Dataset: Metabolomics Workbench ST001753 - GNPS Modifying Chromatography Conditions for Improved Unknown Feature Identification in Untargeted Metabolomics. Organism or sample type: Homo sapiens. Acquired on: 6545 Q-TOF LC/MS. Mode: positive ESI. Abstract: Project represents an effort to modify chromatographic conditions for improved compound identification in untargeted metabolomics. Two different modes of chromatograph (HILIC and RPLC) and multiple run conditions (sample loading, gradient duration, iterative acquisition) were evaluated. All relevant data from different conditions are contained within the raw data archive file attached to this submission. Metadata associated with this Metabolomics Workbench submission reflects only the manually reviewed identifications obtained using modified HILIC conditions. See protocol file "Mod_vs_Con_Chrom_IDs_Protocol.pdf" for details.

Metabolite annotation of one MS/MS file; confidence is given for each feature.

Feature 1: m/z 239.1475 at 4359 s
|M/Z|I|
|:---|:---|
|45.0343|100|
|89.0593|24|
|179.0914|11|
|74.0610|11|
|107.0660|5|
Likely formula C10H22O6 ([M+H]+, ion C10H23O6+). Class: Organooxygen compounds.
Assigned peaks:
45.0343 C2H5O+
89.0593 C4H9O2+
179.0914 C7H15O5+ loss of C3H8O
Structure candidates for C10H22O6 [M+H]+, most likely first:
pentaethylene glycol, OCCOCCOCCOCCOCCO, p=0.30
not listed, p=0.70

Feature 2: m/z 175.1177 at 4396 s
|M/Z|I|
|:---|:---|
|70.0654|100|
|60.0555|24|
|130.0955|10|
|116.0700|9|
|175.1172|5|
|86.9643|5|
Putatively Arginine (C6H14N4O2, [M+H]+): N=C(N)NCCCC(N)C(=O)O. (Carboxylic acids and derivatives).
Assigned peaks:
70.0654 C4H8N+
116.0700 C5H10NO2+ from *CCCC(N)C(=O)O
175.1172 C6H15N4O2+ precursor

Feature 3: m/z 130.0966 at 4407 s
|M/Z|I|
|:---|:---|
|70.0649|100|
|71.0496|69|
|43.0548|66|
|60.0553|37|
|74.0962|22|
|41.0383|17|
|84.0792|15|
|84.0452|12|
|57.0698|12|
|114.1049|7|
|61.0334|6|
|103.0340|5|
Likely formula C5H11N3O ([M+H]+, ion C5H12N3O+).
Assigned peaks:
41.0383 C3H5+ loss of C2H7N3O
43.0548 C3H7+ loss of C2H5N3O
57.0698 C4H9+ loss of CH3N3O
70.0649 C4H8N+ loss of CH4N2O
71.0496 C4H7O+ loss of CH5N3
74.0962 C4H12N+ loss of CN2O
84.0452 C4H6NO+ loss of CH6N2
Structure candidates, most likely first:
4-guanidinobutanal, N=C(N)NCCCC=O as [M+H]+, p=0.34
1-(diaminomethylidene)pyrrolidin-1-ium-2-ol, NC(N)=[N+]1CCCC1O as [M+H]+, p=0.11
not listed, p=0.55

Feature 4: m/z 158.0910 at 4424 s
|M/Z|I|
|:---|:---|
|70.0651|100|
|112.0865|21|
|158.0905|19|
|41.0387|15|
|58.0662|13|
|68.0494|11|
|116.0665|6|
Likely formula C6H11N3O2 ([M+H]+, ion C6H12N3O2+). Class: Carboxylic acids and derivatives.
Assigned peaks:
41.0387 C3H5+
58.0662 C3H8N+
68.0494 C4H6N+ loss of C2H6N2O2
70.0651 C4H8N+ loss of C2H4N2O2
112.0865 C5H10N3+ loss of CH2O2
158.0905 C6H12N3O2+ precursor

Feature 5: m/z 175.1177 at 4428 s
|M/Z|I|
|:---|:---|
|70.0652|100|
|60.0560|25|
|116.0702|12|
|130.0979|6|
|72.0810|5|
Level 2: Arginine | C6H14N4O2 | [M+H]+ | N=C(N)NCCCC(N)C(=O)O. Belongs to Carboxylic acids and derivatives.
Assigned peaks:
70.0652 C4H8N+
72.0810 C4H10N+
116.0702 C5H10NO2+ from *CCCC(N)C(=O)O
130.0979 C5H12N3O+ loss of CH3NO

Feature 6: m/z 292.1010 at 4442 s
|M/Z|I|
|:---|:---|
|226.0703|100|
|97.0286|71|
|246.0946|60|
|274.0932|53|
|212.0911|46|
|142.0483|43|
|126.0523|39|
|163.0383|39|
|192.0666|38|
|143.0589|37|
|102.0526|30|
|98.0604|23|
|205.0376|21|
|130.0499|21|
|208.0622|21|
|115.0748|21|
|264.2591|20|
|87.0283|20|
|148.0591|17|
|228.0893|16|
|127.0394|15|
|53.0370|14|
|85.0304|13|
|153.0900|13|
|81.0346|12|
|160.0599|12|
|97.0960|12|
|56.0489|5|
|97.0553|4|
Ion formula probably C11H18NO8+.
Assigned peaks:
53.0370 C4H5+
56.0489 C3H6N+
81.0346 C5H5O+
97.0286 C5H5O2+
98.0604 C5H8NO+
115.0748 C6H11O2+
127.0394 C6H7O3+
130.0499 C5H8NO3+
142.0483 C6H8NO3+
148.0591 C5H10NO4+
153.0900 C9H13O2+
160.0599 C6H10NO4+
163.0383 C9H7O3+
192.0666 C10H10NO3+
208.0622 C10H10NO4+ loss of CH8O4
212.0911 C10H14NO4+ loss of CH4O4
226.0703 C10H12NO5+ loss of CH6O3
246.0946 C10H16NO6+ loss of CH2O2
274.0932 C11H16NO7+ loss of H2O

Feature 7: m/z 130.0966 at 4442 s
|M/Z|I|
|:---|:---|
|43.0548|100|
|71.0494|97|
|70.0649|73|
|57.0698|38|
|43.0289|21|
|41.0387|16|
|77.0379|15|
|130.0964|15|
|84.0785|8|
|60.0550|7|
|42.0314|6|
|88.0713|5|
Likely formula C5H11N3O ([M+H]+, ion C5H12N3O+).
Assigned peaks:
41.0387 C3H5+ loss of C2H7N3O
43.0548 C3H7+ loss of C2H5N3O
57.0698 C4H9+ loss of CH3N3O
70.0649 C4H8N+ loss of CH4N2O
71.0494 C4H7O+ loss of CH5N3
130.0964 C5H12N3O+ precursor
Structure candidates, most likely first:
4-guanidinobutanal, N=C(N)NCCCC=O as [M+H]+, p=0.34
1-(diaminomethylidene)pyrrolidin-1-ium-2-ol, NC(N)=[N+]1CCCC1O as [M+H]+, p=0.11
not listed, p=0.55

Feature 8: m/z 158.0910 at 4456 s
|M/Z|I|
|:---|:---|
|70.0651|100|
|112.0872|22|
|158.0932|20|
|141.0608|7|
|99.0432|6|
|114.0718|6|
Likely formula C6H11N3O2 ([M+H]+, ion C6H12N3O2+). Class: Carboxylic acids and derivatives.
Assigned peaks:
70.0651 C4H8N+ loss of C2H4N2O2
99.0432 C5H7O2+ loss of CH5N3
112.0872 C5H10N3+ loss of CH2O2
158.0932 C6H12N3O2+ precursor
Structure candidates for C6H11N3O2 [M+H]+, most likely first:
2-amino-5-(cyanoamino)pentanoic acid, N#CNCCCC(N)C(=O)O, p=0.30
NC1=NCCCC(C(=O)O)N1, p=0.23
2-amino-2-(propyliminomethylimino)acetic acid, CCCN=CN=C(N)C(=O)O, p=0.04
not listed, p=0.43

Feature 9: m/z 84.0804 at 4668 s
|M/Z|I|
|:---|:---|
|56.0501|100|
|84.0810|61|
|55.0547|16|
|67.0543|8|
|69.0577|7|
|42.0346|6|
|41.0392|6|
Composition C5H10N+; not identified further.
Assigned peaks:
41.0392 C3H5+ loss of C2H5N
42.0346 C2H4N+ loss of C3H6
55.0547 C4H7+ loss of CH3N
56.0501 C3H6N+ loss of C2H4
67.0543 C5H7+ loss of NH3
84.0810 C5H10N+ precursor

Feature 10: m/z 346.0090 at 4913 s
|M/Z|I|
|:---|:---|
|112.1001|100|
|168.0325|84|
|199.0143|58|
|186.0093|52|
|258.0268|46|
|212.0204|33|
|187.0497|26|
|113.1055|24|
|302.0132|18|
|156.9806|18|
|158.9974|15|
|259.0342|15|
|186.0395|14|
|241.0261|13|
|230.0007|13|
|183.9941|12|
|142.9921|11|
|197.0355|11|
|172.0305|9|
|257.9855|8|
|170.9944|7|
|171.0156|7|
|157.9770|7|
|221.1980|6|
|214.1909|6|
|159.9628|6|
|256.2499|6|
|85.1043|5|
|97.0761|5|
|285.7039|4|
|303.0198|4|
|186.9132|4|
Unassigned.

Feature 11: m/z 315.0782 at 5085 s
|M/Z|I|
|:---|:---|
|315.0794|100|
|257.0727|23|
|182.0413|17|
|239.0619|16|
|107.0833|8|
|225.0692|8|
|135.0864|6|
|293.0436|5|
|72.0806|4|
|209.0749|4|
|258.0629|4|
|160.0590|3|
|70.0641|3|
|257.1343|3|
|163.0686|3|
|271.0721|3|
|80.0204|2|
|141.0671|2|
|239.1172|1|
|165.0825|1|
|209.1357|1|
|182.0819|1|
[M+Na]+ of C10H16N2O8: EDTA, O=C(O)CN(CCN(CC(=O)O)CC(=O)O)CC(=O)O. Class: Carboxylic acids and derivatives.
Assigned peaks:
70.0641 C4H8N+
72.0806 C4H10N+
182.0413 C6H9NNaO4+
182.0819 C9H12NO3+
209.0749 C6H13N2O6+
225.0692 C6H13N2O7+ loss of C4H3NaO
239.0619 C8H12N2NaO5+ loss of C2H4O3
257.0727 C8H14N2NaO6+ loss of C2H2O2
258.0629 C10H12NO7+ loss of H4NNaO
315.0794 C10H16N2NaO8+ precursor
Structure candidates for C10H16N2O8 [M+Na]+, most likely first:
EDTA, O=C(O)CN(CCN(CC(=O)O)CC(=O)O)CC(=O)O, p=0.91
not listed, p=0.09

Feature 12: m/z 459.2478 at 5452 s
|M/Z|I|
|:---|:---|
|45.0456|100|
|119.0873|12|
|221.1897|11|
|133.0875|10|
No confident match or formula.

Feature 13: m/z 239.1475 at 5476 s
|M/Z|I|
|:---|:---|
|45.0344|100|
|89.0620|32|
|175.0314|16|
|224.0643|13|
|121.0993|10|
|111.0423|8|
Unknown.

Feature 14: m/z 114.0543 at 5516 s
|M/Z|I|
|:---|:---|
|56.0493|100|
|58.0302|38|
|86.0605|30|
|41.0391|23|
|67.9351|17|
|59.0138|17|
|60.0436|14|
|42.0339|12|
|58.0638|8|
Composition C5H8NO2+; not identified further. Possibly formed in the source.
Assigned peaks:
41.0391 C3H5+ loss of C2H3NO2
42.0339 C2H4N+ loss of C3H4O2
56.0493 C3H6N+ loss of C2H2O2
58.0302 C2H4NO+ loss of C3H4O
58.0638 C3H8N+ loss of C2O2
59.0138 C2H3O2+ loss of C3H5N
60.0436 C2H6NO+ loss of C3H2O
86.0605 C4H8NO+ loss of CO

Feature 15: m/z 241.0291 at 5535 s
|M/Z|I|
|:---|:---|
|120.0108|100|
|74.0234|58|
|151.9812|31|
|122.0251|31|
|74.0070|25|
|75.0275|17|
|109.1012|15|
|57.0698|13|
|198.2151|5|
Putatively Cystine (C6H12N2O4S2, [M+H]+): NC(CSSCC(N)C(=O)O)C(=O)O. (Organic acids and derivatives > Carboxylic acids and derivatives).
Assigned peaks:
74.0070 C2H4NS+
74.0234 C2H4NO2+
120.0108 C3H6NO2S+
122.0251 C6H4NO2+

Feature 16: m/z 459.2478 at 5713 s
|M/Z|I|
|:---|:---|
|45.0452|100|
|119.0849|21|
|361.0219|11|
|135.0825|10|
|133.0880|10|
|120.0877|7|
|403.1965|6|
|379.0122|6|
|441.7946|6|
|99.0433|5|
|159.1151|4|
Not annotated.

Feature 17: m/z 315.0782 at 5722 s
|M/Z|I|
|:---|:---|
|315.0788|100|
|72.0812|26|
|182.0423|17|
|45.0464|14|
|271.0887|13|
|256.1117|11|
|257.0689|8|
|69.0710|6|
[M+Na]+ of C10H16N2O8: EDTA, O=C(O)CN(CCN(CC(=O)O)CC(=O)O)CC(=O)O. Class: Carboxylic acids and derivatives.
Assigned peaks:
69.0710 C5H9+
72.0812 C4H10N+
182.0423 C6H9NNaO4+
271.0887 C9H16N2NaO6+ loss of CO2
315.0788 C10H16N2NaO8+ precursor
Structure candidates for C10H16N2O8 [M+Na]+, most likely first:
EDTA, O=C(O)CN(CCN(CC(=O)O)CC(=O)O)CC(=O)O, p=0.98
not listed, p=0.02

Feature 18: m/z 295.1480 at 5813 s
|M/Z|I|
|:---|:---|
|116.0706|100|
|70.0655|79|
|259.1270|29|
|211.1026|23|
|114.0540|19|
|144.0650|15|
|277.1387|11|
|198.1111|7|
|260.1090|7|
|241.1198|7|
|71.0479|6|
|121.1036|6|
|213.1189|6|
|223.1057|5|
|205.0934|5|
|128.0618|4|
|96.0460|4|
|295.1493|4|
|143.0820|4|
Likely formula C11H22N2O7 ([M+H]+, ion C11H23N2O7+). Class: Carboxylic acids and derivatives.
Assigned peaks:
70.0655 C4H8N+
71.0479 C4H7O+
114.0540 C5H8NO2+
116.0706 C5H10NO2+
143.0820 C6H11N2O2+
144.0650 C6H10NO3+
198.1111 C10H16NO3+ loss of CH7NO4
223.1057 C11H15N2O3+ loss of H8O4
241.1198 C11H17N2O4+ loss of 3 H2O
259.1270 C11H19N2O5+ loss of 2 H2O
277.1387 C11H21N2O6+ loss of H2O
295.1493 C11H23N2O7+ precursor
Structure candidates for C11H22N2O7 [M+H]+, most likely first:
NCCCC(NCC(=O)C(O)C(O)C(O)CO)C(=O)O, p=0.15
NC(CCCNCC(=O)C(O)C(O)C(O)CO)C(=O)O (in silico), p=0.12
NC(CCCNCC1(O)OCC(O)C(O)C1O)C(=O)O, p=0.04
not listed, p=0.69
